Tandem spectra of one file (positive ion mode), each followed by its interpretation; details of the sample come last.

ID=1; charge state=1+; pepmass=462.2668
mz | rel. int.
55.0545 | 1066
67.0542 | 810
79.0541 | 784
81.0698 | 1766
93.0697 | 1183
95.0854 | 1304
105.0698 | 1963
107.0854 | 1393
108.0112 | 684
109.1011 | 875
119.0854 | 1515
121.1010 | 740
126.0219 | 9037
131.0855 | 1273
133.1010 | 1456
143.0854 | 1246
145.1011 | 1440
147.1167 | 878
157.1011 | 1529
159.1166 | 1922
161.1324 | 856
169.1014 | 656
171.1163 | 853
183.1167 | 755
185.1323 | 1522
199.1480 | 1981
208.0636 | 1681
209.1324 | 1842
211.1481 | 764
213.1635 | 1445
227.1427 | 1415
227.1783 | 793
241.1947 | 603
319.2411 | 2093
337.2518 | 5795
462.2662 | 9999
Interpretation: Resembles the [M+H-2H2O]+ spectrum of Taurocholic acid (CC(CCC(=O)NCCS(=O)(=O)O)C1CCC2C3C(O)CC4CC(O)CCC4(C)C3CC(O)C12C, m/z 480.2778); the precursor differs by -H2O. That gives C26H40NO4S+. The link is tentative. RT = 6.1 min.
Peak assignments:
  55.0545 C4H7+
  67.0542 C5H7+
  79.0541 C6H7+
  81.0698 C6H9+
  93.0697 C7H9+
  95.0854 C7H11+
  105.0698 C8H9+
  107.0854 C8H11+
  108.0112 C2H6NO2S+
  109.1011 C8H13+
  119.0854 C9H11+
  121.1010 C9H13+
  126.0219 C2H8NO3S+
  131.0855 C10H11+
  133.1010 C10H13+
  143.0854 C11H11+
  145.1011 C11H13+
  147.1167 C11H15+
  157.1011 C12H13+
  159.1166 C12H15+
  161.1324 C12H17+
  169.1014 C13H13+
  171.1163 C13H15+
  183.1167 C14H15+
  185.1323 C14H17+
  199.1480 C15H19+
  208.0636 C7H14NO4S+
  209.1324 C16H17+
  211.1481 C16H19+
  213.1635 C16H21+
  227.1783 C17H23+
  241.1947 C18H25+
  319.2411 C24H31+
  337.2518 C24H33O+
  462.2662 precursor

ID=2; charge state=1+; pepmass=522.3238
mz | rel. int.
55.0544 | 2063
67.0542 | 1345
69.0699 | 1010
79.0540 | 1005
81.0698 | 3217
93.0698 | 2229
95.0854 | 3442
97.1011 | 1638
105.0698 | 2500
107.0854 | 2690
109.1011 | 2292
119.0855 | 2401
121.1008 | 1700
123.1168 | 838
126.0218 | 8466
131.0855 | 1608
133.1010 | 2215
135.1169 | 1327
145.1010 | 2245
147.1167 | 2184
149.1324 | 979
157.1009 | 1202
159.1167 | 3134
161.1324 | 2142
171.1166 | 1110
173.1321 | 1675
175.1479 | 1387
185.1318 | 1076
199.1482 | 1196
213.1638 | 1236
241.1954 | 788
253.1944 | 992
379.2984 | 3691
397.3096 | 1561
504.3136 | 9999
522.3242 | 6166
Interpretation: Level 3: related to the [M+H-2H2O]+ ion of (((7a,12b)-7,12-dihydroxy-24-oxocholan-24-yl)amino)ethanesulfonic acid, CC(CCC(=O)NCCS(=O)(=O)O)C1CCC2C3C(O)CC4CCCCC4(C)C3CC(O)C12C, with +C3H6O (+58.0419 Da). That gives C29H48NO5S+. The link is tentative. RT = 6.1 min.
Peak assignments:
  55.0544 C4H7+
  67.0542 C5H7+
  69.0699 C5H9+
  79.0540 C6H7+
  81.0698 C6H9+
  93.0698 C7H9+
  95.0854 C7H11+
  105.0698 C8H9+
  107.0854 C8H11+
  109.1011 C8H13+
  119.0855 C9H11+
  121.1008 C9H13+
  123.1168 C9H15+
  126.0218 C2H8NO3S+
  131.0855 C10H11+
  133.1010 C10H13+
  135.1169 C10H15+
  145.1010 C11H13+
  147.1167 C11H15+
  149.1324 C11H17+
  157.1009 C12H13+
  159.1167 C12H15+
  161.1324 C12H17+
  171.1166 C13H15+
  173.1321 C13H17+
  175.1479 C13H19+
  185.1318 C14H17+
  199.1482 C15H19+
  213.1638 C16H21+
  379.2984 C27H39O+
  397.3096 C27H41O2+
  522.3242 precursor

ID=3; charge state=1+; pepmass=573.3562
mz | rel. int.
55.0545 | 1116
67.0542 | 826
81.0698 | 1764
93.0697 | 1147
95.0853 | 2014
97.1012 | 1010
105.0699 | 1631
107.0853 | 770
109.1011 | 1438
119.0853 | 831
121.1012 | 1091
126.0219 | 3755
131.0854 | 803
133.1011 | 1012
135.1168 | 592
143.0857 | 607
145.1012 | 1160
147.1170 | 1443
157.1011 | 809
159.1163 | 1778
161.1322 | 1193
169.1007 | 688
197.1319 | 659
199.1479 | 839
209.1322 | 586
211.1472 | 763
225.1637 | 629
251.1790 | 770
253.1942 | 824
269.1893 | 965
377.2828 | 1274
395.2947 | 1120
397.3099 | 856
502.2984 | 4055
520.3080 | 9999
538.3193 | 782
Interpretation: Likely formula C29H49NO7S ([M+NH4]+, ion C29H53N2O7S+). Class: Steroids and steroid derivatives. Estimated probability 0.91. RT = 6.2 min.
Peak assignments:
  55.0545 C4H7+
  67.0542 C5H7+
  81.0698 C6H9+
  93.0697 C7H9+
  95.0853 C7H11+
  97.1012 C7H13+
  105.0699 C8H9+
  107.0853 C8H11+
  109.1011 C8H13+
  119.0853 C9H11+
  121.1012 C9H13+
  126.0219 C2H8NO3S+
  131.0854 C10H11+
  133.1011 C10H13+
  135.1168 C10H15+
  143.0857 C11H11+
  145.1012 C11H13+
  147.1170 C11H15+
  157.1011 C12H13+
  159.1163 C12H15+
  161.1322 C12H17+
  169.1007 C13H13+
  197.1319 C15H17+
  199.1479 C15H19+
  211.1472 C16H19+
  225.1637 C17H21+
  253.1942 C19H25+
  269.1893 C19H25O+
  397.3099 C27H41O2+
  502.2984 C29H44NO4S+ (loss of H9NO3)
  520.3080 C29H46NO5S+ (loss of 2 H2O + NH3)
  538.3193 C29H48NO6S+ (loss of H2O + NH3)

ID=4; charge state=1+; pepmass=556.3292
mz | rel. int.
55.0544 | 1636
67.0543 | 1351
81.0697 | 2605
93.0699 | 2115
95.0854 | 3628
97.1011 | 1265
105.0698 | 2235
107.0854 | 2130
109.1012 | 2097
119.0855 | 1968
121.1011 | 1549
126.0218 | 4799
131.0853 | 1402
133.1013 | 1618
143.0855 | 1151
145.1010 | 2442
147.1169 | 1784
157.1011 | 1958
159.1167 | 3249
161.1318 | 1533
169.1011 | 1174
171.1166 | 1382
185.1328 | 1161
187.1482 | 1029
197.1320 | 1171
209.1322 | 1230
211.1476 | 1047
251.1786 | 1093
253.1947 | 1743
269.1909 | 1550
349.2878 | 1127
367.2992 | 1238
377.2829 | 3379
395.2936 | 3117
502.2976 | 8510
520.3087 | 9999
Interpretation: Level 3: related to the [M+H]+ ion of Taurodeoxycholic acid, CC(CCC(=O)NCCS(=O)(=O)O)C1CCC2C3CCC4CC(O)CCC4(C)C3CC(O)C12C, with +C3H4O (+56.0262 Da). That gives C29H49NO7S ([M+H]+). The formula is firmer than the structure. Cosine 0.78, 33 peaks. RT = 6.2 min.
Peak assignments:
  55.0544 C4H7+
  67.0543 C5H7+
  81.0697 C6H9+
  93.0699 C7H9+
  95.0854 C7H11+
  105.0698 C8H9+
  107.0854 C8H11+
  109.1012 C8H13+
  119.0855 C9H11+
  121.1011 C9H13+
  126.0218 C2H8NO3S+
  131.0853 C10H11+
  133.1013 C10H13+
  143.0855 C11H11+
  145.1010 C11H13+
  147.1169 C11H15+
  157.1011 C12H13+
  159.1167 C12H15+
  161.1318 C12H17+
  171.1166 C13H15+
  185.1328 C14H17+
  187.1482 C14H19+
  211.1476 C16H19+
  377.2829 C27H37O+
  395.2936 C27H39O2+
  520.3087 C29H46NO5S+ (loss of 2 H2O)

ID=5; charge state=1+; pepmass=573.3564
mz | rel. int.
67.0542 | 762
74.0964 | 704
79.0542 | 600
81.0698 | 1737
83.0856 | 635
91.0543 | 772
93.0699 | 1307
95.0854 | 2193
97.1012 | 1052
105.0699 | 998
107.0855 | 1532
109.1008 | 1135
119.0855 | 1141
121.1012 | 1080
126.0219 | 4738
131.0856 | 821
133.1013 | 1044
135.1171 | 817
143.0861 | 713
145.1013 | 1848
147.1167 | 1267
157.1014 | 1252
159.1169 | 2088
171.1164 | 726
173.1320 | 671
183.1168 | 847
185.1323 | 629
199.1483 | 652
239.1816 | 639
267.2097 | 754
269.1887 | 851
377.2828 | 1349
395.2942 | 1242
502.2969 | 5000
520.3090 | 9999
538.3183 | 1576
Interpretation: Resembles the [M+NH4]+ spectrum of a known compound (CC(CCC(=O)O)C1CCC2C3C(O)CC4CC(NCCS(=O)(=O)O)CCC4(C)C3CCC12C, m/z 517.3306); the precursor differs by +C3H4O. Likely C29H49NO7S, observed as [M+NH4]+. The formula is firmer than the structure. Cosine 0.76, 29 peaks. RT = 6.3 min.
Peak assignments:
  81.0698 C6H9+
  83.0856 C6H11+
  93.0699 C7H9+
  95.0854 C7H11+
  105.0699 C8H9+
  107.0855 C8H11+
  109.1008 C8H13+
  119.0855 C9H11+
  121.1012 C9H13+
  126.0219 C2H8NO3S+
  131.0856 C10H11+
  133.1013 C10H13+
  135.1171 C10H15+
  143.0861 C11H11+
  145.1013 C11H13+
  147.1167 C11H15+
  159.1169 C12H15+
  171.1164 C13H15+
  173.1320 C13H17+
  185.1323 C14H17+
  199.1483 C15H19+
  269.1887 C19H25O+
  502.2969 C29H44NO4S+ (loss of H9NO3)
  520.3090 C29H46NO5S+ (loss of 2 H2O + NH3)
  538.3183 C29H48NO6S+ (loss of H2O + NH3)

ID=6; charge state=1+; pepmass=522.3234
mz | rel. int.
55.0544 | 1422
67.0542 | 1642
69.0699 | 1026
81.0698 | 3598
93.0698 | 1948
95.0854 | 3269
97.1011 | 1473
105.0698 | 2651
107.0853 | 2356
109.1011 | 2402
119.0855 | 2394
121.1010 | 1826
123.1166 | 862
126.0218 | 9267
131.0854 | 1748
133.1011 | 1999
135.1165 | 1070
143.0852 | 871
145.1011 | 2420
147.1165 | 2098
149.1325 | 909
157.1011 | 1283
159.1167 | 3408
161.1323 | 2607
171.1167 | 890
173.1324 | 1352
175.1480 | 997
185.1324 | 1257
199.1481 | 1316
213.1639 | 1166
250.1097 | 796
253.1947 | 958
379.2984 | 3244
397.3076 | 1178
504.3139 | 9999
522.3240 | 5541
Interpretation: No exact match. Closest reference: (((7a,12b)-7,12-dihydroxy-24-oxocholan-24-yl)amino)ethanesulfonic acid, CC(CCC(=O)NCCS(=O)(=O)O)C1CCC2C3C(O)CC4CCCCC4(C)C3CC(O)C12C ([M+H-2H2O]+ 464.2829), shifted by +58.0419 (+C3H6O). Ion formula C29H48NO5S+. The formula is firmer than the structure. RT = 6.1 min.
Peak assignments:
  55.0544 C4H7+
  67.0542 C5H7+
  69.0699 C5H9+
  81.0698 C6H9+
  93.0698 C7H9+
  95.0854 C7H11+
  105.0698 C8H9+
  107.0853 C8H11+
  109.1011 C8H13+
  119.0855 C9H11+
  121.1010 C9H13+
  123.1166 C9H15+
  126.0218 C2H8NO3S+
  131.0854 C10H11+
  133.1011 C10H13+
  135.1165 C10H15+
  145.1011 C11H13+
  147.1165 C11H15+
  149.1325 C11H17+
  157.1011 C12H13+
  159.1167 C12H15+
  161.1323 C12H17+
  171.1167 C13H15+
  173.1324 C13H17+
  175.1480 C13H19+
  185.1324 C14H17+
  199.1481 C15H19+
  213.1639 C16H21+
  379.2984 C27H39O+
  522.3240 precursor

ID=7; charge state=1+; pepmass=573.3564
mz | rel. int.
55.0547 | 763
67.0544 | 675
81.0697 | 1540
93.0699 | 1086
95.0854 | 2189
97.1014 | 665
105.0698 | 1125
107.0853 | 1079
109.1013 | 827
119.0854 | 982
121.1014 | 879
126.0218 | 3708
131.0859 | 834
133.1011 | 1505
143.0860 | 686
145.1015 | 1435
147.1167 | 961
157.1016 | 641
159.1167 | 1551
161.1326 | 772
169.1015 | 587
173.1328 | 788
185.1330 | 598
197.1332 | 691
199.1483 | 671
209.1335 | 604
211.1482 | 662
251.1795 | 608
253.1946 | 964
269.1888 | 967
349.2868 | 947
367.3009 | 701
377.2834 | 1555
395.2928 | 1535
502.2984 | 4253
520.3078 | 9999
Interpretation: Likely formula C29H49NO7S ([M+NH4]+, ion C29H53N2O7S+). Class: Steroids and steroid derivatives. Estimated probability 0.92. RT = 6.0 min.
Peak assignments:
  55.0547 C4H7+
  67.0544 C5H7+
  81.0697 C6H9+
  93.0699 C7H9+
  95.0854 C7H11+
  97.1014 C7H13+
  105.0698 C8H9+
  107.0853 C8H11+
  109.1013 C8H13+
  119.0854 C9H11+
  121.1014 C9H13+
  126.0218 C2H8NO3S+
  131.0859 C10H11+
  133.1011 C10H13+
  143.0860 C11H11+
  145.1015 C11H13+
  147.1167 C11H15+
  157.1016 C12H13+
  159.1167 C12H15+
  161.1326 C12H17+
  169.1015 C13H13+
  173.1328 C13H17+
  185.1330 C14H17+
  197.1332 C15H17+
  199.1483 C15H19+
  211.1482 C16H19+
  253.1946 C19H25+
  269.1888 C19H25O+
  349.2868 C18H41N2O2S+
  502.2984 C29H44NO4S+ (loss of H9NO3)
  520.3078 C29H46NO5S+ (loss of 2 H2O + NH3)

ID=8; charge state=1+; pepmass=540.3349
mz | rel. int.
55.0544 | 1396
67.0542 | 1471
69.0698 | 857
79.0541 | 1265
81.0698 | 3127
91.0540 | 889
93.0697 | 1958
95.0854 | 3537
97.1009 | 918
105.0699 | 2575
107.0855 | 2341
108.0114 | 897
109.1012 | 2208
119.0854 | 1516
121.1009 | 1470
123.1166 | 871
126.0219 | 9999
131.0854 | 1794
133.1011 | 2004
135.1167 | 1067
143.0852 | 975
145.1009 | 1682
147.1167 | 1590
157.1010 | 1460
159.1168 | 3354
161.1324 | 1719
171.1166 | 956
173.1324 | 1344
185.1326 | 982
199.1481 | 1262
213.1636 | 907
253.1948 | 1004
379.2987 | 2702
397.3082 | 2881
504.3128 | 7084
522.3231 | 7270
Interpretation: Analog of Tauro-Obeticholic acid (CCC1C(O)C2C3CCC(C(C)CCC(=O)NCCS(=O)(=O)O)C3(C)CCC2C2(C)CCC(O)CC12); mass difference +12.0000, +C. So [M+H]+ of C29H49NO6S. The scaffold is a hypothesis. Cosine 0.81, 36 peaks. RT = 6.0 min.
Peak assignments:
  55.0544 C4H7+
  67.0542 C5H7+
  69.0698 C5H9+
  79.0541 C6H7+
  81.0698 C6H9+
  91.0540 C7H7+
  93.0697 C7H9+
  95.0854 C7H11+
  105.0699 C8H9+
  107.0855 C8H11+
  108.0114 C2H6NO2S+
  109.1012 C8H13+
  119.0854 C9H11+
  121.1009 C9H13+
  123.1166 C9H15+
  126.0219 C2H8NO3S+
  131.0854 C10H11+
  133.1011 C10H13+
  135.1167 C10H15+
  143.0852 C11H11+
  145.1009 C11H13+
  147.1167 C11H15+
  157.1010 C12H13+
  159.1168 C12H15+
  161.1324 C12H17+
  171.1166 C13H15+
  173.1324 C13H17+
  185.1326 C14H17+
  199.1481 C15H19+
  213.1636 C16H21+
  379.2987 C27H39O+
  504.3128 C29H46NO4S+ (loss of 2 H2O)
  522.3231 C29H48NO5S+ (loss of H2O)

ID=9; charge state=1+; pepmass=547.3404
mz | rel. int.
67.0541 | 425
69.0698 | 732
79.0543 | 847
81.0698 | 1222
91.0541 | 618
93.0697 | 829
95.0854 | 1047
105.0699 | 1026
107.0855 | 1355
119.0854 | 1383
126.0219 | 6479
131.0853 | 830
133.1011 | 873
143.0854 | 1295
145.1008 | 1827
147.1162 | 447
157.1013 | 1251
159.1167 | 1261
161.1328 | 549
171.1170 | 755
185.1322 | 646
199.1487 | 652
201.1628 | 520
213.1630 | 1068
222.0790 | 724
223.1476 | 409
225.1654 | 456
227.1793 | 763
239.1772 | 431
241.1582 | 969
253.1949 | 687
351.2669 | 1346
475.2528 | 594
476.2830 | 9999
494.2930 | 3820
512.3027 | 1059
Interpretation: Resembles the [M+NH4]+ spectrum of Taurocholic acid (CC(CCC(=O)NCCS(=O)(=O)O)C1CCC2C3C(O)CC4CC(O)CCC4(C)C3CC(O)C12C, m/z 533.3255); the precursor differs by +CH2. Ion C27H51N2O7S+, neutral C27H47NO7S. Reads as one more CH2 (methylated form or homolog). The scaffold is a hypothesis. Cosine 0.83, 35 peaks. RT = 6.1 min.
Peak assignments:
  67.0541 C5H7+
  69.0698 C5H9+
  79.0543 C6H7+
  81.0698 C6H9+
  91.0541 C7H7+
  93.0697 C7H9+
  95.0854 C7H11+
  105.0699 C8H9+
  107.0855 C8H11+
  119.0854 C9H11+
  126.0219 C2H8NO3S+
  131.0853 C10H11+
  133.1011 C10H13+
  143.0854 C11H11+
  145.1008 C11H13+
  147.1162 C11H15+
  157.1013 C12H13+
  159.1167 C12H15+
  161.1328 C12H17+
  171.1170 C13H15+
  185.1322 C14H17+
  199.1487 C15H19+
  201.1628 C15H21+
  213.1630 C16H21+
  222.0790 C8H16NO4S+
  227.1793 C17H23+
  241.1582 C17H21O+
  476.2830 C27H42NO4S+ (loss of H9NO3)
  494.2930 C27H44NO5S+ (loss of 2 H2O + NH3)
  512.3027 C27H46NO6S+ (loss of H2O + NH3)

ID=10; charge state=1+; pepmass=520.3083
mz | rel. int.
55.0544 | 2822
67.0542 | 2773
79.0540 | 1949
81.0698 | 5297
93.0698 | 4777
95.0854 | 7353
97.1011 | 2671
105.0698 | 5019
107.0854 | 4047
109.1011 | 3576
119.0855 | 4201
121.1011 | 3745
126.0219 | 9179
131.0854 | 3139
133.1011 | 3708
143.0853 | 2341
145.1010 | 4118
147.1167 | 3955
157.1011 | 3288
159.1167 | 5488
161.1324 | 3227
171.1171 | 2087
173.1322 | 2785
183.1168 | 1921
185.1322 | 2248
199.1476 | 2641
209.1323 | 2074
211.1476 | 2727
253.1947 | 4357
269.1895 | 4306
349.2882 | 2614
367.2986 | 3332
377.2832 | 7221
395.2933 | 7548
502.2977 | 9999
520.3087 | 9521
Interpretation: Composition C29H46NO5S+; not identified further. Another ion of the same compound would help confirm this. Estimated probability 0.95. RT = 6.0 min.
Peak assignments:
  55.0544 C4H7+
  67.0542 C5H7+
  79.0540 C6H7+
  81.0698 C6H9+
  93.0698 C7H9+
  95.0854 C7H11+
  97.1011 C7H13+
  105.0698 C8H9+
  107.0854 C8H11+
  109.1011 C8H13+
  119.0855 C9H11+
  121.1011 C9H13+
  126.0219 C2H8NO3S+
  131.0854 C10H11+
  133.1011 C10H13+
  143.0853 C11H11+
  145.1010 C11H13+
  147.1167 C11H15+
  157.1011 C12H13+
  159.1167 C12H15+
  161.1324 C12H17+
  171.1171 C13H15+
  173.1322 C13H17+
  183.1168 C14H15+
  185.1322 C14H17+
  199.1476 C15H19+
  209.1323 C16H17+
  211.1476 C16H19+
  253.1947 C19H25+
  269.1895 C19H25O+
  349.2882 C26H37+
  367.2986 C26H39O+
  377.2832 C27H37O+
  395.2933 C27H39O2+
  502.2977 C29H44NO4S+ (loss of H2O)
  520.3087 precursor

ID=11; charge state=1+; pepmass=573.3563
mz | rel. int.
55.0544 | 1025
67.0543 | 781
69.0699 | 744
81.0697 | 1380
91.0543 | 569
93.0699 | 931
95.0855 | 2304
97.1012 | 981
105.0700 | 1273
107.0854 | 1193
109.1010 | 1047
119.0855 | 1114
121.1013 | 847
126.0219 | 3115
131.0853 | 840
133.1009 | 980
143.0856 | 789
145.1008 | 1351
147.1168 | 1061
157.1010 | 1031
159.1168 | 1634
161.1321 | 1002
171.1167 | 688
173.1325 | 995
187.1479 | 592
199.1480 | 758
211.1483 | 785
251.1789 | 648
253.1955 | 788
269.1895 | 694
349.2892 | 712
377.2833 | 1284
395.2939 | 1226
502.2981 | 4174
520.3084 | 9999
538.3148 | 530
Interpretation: Level 3: related to the [M+NH4]+ ion of Taurochenodeoxycholic acid, CC(CCC(=O)NCCS(=O)(=O)O)C1CCC2C3C(O)CC4CC(O)CCC4(C)C3CCC12C, with +C3H4O (+56.0262 Da). That gives C29H49NO7S ([M+NH4]+). The formula is firmer than the structure. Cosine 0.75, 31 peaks. RT = 6.1 min.
Peak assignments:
  55.0544 C4H7+
  67.0543 C5H7+
  69.0699 C5H9+
  81.0697 C6H9+
  91.0543 C7H7+
  93.0699 C7H9+
  95.0855 C7H11+
  105.0700 C8H9+
  107.0854 C8H11+
  109.1010 C8H13+
  119.0855 C9H11+
  121.1013 C9H13+
  126.0219 C2H8NO3S+
  131.0853 C10H11+
  133.1009 C10H13+
  145.1008 C11H13+
  147.1168 C11H15+
  159.1168 C12H15+
  161.1321 C12H17+
  187.1479 C14H19+
  199.1480 C15H19+
  520.3084 C29H46NO5S+ (loss of 2 H2O + NH3)

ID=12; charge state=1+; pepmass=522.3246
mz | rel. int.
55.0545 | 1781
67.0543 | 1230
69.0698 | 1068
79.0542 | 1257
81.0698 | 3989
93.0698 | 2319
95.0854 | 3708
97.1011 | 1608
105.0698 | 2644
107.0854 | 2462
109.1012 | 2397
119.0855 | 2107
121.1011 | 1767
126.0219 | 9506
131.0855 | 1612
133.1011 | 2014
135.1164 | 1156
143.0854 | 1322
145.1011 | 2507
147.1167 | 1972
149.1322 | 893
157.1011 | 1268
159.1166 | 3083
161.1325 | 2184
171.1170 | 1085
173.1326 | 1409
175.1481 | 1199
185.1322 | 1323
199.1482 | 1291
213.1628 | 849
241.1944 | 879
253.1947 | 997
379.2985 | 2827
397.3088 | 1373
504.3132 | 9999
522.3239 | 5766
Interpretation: Level 3: related to the [M+H-2H2O]+ ion of (((7a,12b)-7,12-dihydroxy-24-oxocholan-24-yl)amino)ethanesulfonic acid, CC(CCC(=O)NCCS(=O)(=O)O)C1CCC2C3C(O)CC4CCCCC4(C)C3CC(O)C12C, with +C3H6O (+58.0419 Da). Ion formula C29H48NO5S+. The scaffold is a hypothesis. May be an in-source fragment of scan 8. RT = 6.0 min.
Peak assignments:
  55.0545 C4H7+
  67.0543 C5H7+
  69.0698 C5H9+
  79.0542 C6H7+
  81.0698 C6H9+
  93.0698 C7H9+
  95.0854 C7H11+
  105.0698 C8H9+
  107.0854 C8H11+
  109.1012 C8H13+
  119.0855 C9H11+
  121.1011 C9H13+
  126.0219 C2H8NO3S+
  131.0855 C10H11+
  133.1011 C10H13+
  135.1164 C10H15+
  145.1011 C11H13+
  147.1167 C11H15+
  149.1322 C11H17+
  157.1011 C12H13+
  159.1166 C12H15+
  161.1325 C12H17+
  171.1170 C13H15+
  173.1326 C13H17+
  175.1481 C13H19+
  185.1322 C14H17+
  199.1482 C15H19+
  213.1628 C16H21+
  379.2985 C27H39O+
  397.3088 C27H41O2+
  522.3239 precursor

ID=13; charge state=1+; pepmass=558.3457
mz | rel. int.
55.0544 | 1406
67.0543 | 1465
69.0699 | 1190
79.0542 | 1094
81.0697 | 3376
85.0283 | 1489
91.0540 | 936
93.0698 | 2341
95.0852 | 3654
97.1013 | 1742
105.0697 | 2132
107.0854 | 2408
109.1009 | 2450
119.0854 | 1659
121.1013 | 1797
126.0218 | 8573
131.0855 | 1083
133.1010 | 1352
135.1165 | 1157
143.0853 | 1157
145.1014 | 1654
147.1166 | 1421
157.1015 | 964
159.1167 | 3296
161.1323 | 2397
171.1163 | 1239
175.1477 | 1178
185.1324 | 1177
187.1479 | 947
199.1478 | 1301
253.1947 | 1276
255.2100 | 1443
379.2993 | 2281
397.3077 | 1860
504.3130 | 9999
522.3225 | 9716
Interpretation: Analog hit: Taurodeoxycholic acid | CC(CCC(=O)NCCS(=O)(=O)O)C1CCC2C3CCC4CC(O)CCC4(C)C3CC(O)C12C | [M+H]+ | delta +58.0419 | +C3H6O. So [M+H]+ of C29H51NO7S. The link is tentative. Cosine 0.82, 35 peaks. RT = 6.2 min.
Peak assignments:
  55.0544 C4H7+
  67.0543 C5H7+
  69.0699 C5H9+
  79.0542 C6H7+
  81.0697 C6H9+
  91.0540 C7H7+
  93.0698 C7H9+
  95.0852 C7H11+
  105.0697 C8H9+
  107.0854 C8H11+
  109.1009 C8H13+
  119.0854 C9H11+
  121.1013 C9H13+
  126.0218 C2H8NO3S+
  131.0855 C10H11+
  133.1010 C10H13+
  135.1165 C10H15+
  143.0853 C11H11+
  145.1014 C11H13+
  147.1166 C11H15+
  157.1015 C12H13+
  159.1167 C12H15+
  161.1323 C12H17+
  171.1163 C13H15+
  175.1477 C13H19+
  185.1324 C14H17+
  187.1479 C14H19+
  199.1478 C15H19+
  379.2993 C27H39O+
  522.3225 C29H48NO5S+ (loss of 2 H2O)

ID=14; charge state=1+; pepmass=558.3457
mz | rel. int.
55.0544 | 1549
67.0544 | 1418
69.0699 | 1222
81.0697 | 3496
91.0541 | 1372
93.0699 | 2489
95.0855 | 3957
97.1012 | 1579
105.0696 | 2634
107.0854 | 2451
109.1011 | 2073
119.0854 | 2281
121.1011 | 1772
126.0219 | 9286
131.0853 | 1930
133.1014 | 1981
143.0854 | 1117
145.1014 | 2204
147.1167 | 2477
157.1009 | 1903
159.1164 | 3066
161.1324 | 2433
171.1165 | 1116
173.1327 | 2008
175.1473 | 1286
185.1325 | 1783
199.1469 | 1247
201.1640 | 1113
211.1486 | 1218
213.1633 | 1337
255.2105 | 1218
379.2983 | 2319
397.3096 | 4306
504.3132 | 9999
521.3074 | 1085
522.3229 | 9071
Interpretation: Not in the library, but it fragments like Taurodeoxycholic acid (CC(CCC(=O)NCCS(=O)(=O)O)C1CCC2C3CCC4CC(O)CCC4(C)C3CC(O)C12C) offset by +58.0419 = +C3H6O. So [M+H]+ of C29H51NO7S. Treat the relationship as a lead only. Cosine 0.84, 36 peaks. RT = 6.2 min.
Peak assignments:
  55.0544 C4H7+
  67.0544 C5H7+
  69.0699 C5H9+
  81.0697 C6H9+
  91.0541 C7H7+
  93.0699 C7H9+
  95.0855 C7H11+
  105.0696 C8H9+
  107.0854 C8H11+
  109.1011 C8H13+
  119.0854 C9H11+
  121.1011 C9H13+
  126.0219 C2H8NO3S+
  131.0853 C10H11+
  133.1014 C10H13+
  143.0854 C11H11+
  145.1014 C11H13+
  147.1167 C11H15+
  157.1009 C12H13+
  159.1164 C12H15+
  161.1324 C12H17+
  171.1165 C13H15+
  173.1327 C13H17+
  175.1473 C13H19+
  185.1325 C14H17+
  201.1640 C15H21+
  211.1486 C16H19+
  213.1633 C16H21+
  379.2983 C27H39O+
  397.3096 C27H41O2+
  522.3229 C29H48NO5S+ (loss of 2 H2O)

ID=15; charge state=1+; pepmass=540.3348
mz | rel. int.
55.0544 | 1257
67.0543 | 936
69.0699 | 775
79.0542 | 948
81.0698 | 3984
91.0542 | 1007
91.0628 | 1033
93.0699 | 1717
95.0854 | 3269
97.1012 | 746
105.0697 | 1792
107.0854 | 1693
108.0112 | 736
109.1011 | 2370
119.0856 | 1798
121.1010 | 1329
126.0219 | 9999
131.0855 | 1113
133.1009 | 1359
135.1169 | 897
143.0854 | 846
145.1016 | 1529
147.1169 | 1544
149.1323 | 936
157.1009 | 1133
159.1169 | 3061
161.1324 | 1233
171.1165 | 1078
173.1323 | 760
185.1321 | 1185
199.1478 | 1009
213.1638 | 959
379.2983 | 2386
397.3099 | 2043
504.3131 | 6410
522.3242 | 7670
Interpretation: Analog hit: Tauro-Obeticholic acid | CCC1C(O)C2C3CCC(C(C)CCC(=O)NCCS(=O)(=O)O)C3(C)CCC2C2(C)CCC(O)CC12 | [M+H]+ | delta +12.0000 | +C. So [M+H]+ of C29H49NO6S. The formula is firmer than the structure. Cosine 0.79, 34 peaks. RT = 6.1 min.
Peak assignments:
  55.0544 C4H7+
  67.0543 C5H7+
  69.0699 C5H9+
  79.0542 C6H7+
  81.0698 C6H9+
  91.0542 C7H7+
  93.0699 C7H9+
  95.0854 C7H11+
  105.0697 C8H9+
  107.0854 C8H11+
  108.0112 C2H6NO2S+
  109.1011 C8H13+
  119.0856 C9H11+
  121.1010 C9H13+
  126.0219 C2H8NO3S+
  131.0855 C10H11+
  133.1009 C10H13+
  135.1169 C10H15+
  143.0854 C11H11+
  145.1016 C11H13+
  147.1169 C11H15+
  149.1323 C11H17+
  157.1009 C12H13+
  159.1169 C12H15+
  161.1324 C12H17+
  171.1165 C13H15+
  173.1323 C13H17+
  185.1321 C14H17+
  199.1478 C15H19+
  213.1638 C16H21+
  379.2983 C27H39O+
  504.3131 C29H46NO4S+ (loss of 2 H2O)
  522.3242 C29H48NO5S+ (loss of H2O)

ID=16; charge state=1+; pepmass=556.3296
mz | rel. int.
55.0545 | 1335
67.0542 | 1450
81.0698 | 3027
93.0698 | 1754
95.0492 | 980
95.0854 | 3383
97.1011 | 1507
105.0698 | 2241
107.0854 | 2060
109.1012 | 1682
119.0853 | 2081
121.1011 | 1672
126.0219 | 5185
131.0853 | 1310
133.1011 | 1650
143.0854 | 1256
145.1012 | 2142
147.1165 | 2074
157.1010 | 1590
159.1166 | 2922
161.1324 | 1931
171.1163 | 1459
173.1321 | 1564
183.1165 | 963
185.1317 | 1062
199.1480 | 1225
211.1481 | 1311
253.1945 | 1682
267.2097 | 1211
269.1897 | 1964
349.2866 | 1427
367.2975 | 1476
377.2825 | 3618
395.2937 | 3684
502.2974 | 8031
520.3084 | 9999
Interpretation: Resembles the [M+H]+ spectrum of Taurodeoxycholic acid (CC(CCC(=O)NCCS(=O)(=O)O)C1CCC2C3CCC4CC(O)CCC4(C)C3CC(O)C12C, m/z 500.3040); the precursor differs by +C3H4O. So [M+H]+ of C29H49NO7S. The link is tentative. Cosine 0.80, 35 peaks. RT = 6.1 min.
Peak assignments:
  55.0545 C4H7+
  67.0542 C5H7+
  81.0698 C6H9+
  93.0698 C7H9+
  95.0854 C7H11+
  105.0698 C8H9+
  107.0854 C8H11+
  109.1012 C8H13+
  119.0853 C9H11+
  121.1011 C9H13+
  126.0219 C2H8NO3S+
  131.0853 C10H11+
  133.1011 C10H13+
  143.0854 C11H11+
  145.1012 C11H13+
  147.1165 C11H15+
  157.1010 C12H13+
  159.1166 C12H15+
  161.1324 C12H17+
  171.1163 C13H15+
  173.1321 C13H17+
  185.1317 C14H17+
  199.1480 C15H19+
  211.1481 C16H19+
  269.1897 C19H25O+
  377.2825 C27H37O+
  395.2937 C27H39O2+
  520.3084 C29H46NO5S+ (loss of 2 H2O)

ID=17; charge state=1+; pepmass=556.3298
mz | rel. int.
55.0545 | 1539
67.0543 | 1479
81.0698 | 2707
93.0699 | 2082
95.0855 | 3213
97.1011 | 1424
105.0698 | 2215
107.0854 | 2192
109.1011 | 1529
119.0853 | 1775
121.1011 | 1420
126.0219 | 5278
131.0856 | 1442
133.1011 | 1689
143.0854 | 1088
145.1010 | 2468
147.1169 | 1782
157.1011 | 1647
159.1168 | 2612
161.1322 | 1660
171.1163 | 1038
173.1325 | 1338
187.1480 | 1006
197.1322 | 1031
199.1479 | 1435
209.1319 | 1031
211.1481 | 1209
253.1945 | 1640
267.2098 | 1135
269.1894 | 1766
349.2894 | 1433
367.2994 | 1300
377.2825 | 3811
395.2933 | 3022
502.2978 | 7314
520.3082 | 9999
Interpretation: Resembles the [M+H]+ spectrum of Taurodeoxycholic acid (CC(CCC(=O)NCCS(=O)(=O)O)C1CCC2C3CCC4CC(O)CCC4(C)C3CC(O)C12C, m/z 500.3040); the precursor differs by +C3H4O. Ion C29H50NO7S+, neutral C29H49NO7S. The scaffold is a hypothesis. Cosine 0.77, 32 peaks. RT = 6.0 min.
Peak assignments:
  55.0545 C4H7+
  67.0543 C5H7+
  81.0698 C6H9+
  93.0699 C7H9+
  95.0855 C7H11+
  105.0698 C8H9+
  107.0854 C8H11+
  109.1011 C8H13+
  119.0853 C9H11+
  121.1011 C9H13+
  126.0219 C2H8NO3S+
  131.0856 C10H11+
  133.1011 C10H13+
  143.0854 C11H11+
  145.1010 C11H13+
  147.1169 C11H15+
  157.1011 C12H13+
  159.1168 C12H15+
  161.1322 C12H17+
  171.1163 C13H15+
  173.1325 C13H17+
  187.1480 C14H19+
  199.1479 C15H19+
  211.1481 C16H19+
  269.1894 C19H25O+
  377.2825 C27H37O+
  395.2933 C27H39O2+
  520.3082 C29H46NO5S+ (loss of 2 H2O)

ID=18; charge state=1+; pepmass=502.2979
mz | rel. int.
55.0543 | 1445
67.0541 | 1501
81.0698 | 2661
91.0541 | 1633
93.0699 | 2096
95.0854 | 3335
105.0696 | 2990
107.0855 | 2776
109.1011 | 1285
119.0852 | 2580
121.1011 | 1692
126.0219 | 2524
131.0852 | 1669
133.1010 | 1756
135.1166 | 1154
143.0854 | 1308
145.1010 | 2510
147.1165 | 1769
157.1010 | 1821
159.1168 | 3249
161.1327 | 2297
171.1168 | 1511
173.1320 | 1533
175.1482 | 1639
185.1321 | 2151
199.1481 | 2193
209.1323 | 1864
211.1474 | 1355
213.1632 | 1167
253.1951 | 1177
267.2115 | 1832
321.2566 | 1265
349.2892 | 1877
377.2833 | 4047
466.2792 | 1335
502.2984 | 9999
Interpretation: Composition C29H44NO4S+; not identified further. May be an in-source fragment. Estimated probability 0.92. RT = 6.0 min.
Peak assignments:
  55.0543 C4H7+
  67.0541 C5H7+
  81.0698 C6H9+
  91.0541 C7H7+
  93.0699 C7H9+
  95.0854 C7H11+
  105.0696 C8H9+
  107.0855 C8H11+
  109.1011 C8H13+
  119.0852 C9H11+
  121.1011 C9H13+
  126.0219 C2H8NO3S+
  131.0852 C10H11+
  133.1010 C10H13+
  135.1166 C10H15+
  143.0854 C11H11+
  145.1010 C11H13+
  147.1165 C11H15+
  157.1010 C12H13+
  159.1168 C12H15+
  161.1327 C12H17+
  171.1168 C13H15+
  173.1320 C13H17+
  175.1482 C13H19+
  185.1321 C14H17+
  199.1481 C15H19+
  209.1323 C16H17+
  211.1474 C16H19+
  213.1632 C16H21+
  253.1951 C19H25+
  321.2566 C24H33+
  349.2892 C26H37+
  377.2833 C27H37O+
  502.2984 precursor

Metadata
Organism or sample type: Mus musculus
MS platform: Q Exactive
Study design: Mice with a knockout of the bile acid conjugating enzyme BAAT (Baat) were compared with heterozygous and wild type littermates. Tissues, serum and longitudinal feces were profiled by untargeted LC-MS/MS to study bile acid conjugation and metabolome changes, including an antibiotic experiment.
Extract: 70% methanol
Material: gallbladder
Project: BAAT knockout mouse metabolome
